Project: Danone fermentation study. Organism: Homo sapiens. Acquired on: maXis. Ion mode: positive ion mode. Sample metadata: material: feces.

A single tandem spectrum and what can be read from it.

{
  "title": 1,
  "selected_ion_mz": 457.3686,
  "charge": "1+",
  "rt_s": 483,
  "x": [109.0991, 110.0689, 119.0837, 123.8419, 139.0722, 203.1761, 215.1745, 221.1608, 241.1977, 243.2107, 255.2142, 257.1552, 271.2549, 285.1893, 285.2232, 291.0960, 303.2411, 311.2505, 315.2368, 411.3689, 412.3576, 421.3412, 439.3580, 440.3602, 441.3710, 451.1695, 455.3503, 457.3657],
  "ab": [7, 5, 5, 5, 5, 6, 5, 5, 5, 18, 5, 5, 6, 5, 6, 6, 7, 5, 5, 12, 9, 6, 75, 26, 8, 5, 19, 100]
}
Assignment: Ion formula C30H49O3+; adduct and structure open.
Structure candidates for C30H48O3 [M+H]+, most likely first: Bryonolic acid, CC1(C(=O)O)CCC2(C)CCC3(C)C4=C(CCC3(C)C2C1)C1(C)CCC(O)C(C)(C)C1CC4, p=0.11 | Masticadienolic acid, CC(=CCCC(C)C1CCC2(C)C3=CCC4C(C)(C)C(O)CCC4(C)C3CCC12C)C(=O)O, p=0.11 | Katonic acid, CC1(C(=O)O)CCC2(C)CCC3(C)C(=CCC4C5(C)CCC(O)C(C)(C)C5CCC43C)C2C1, p=0.05 | other, p=0.73
Fragment ions: 457.3657 C30H49O3+ (precursor) | 439.3580 C30H47O2+ | 243.2107 C18H27+
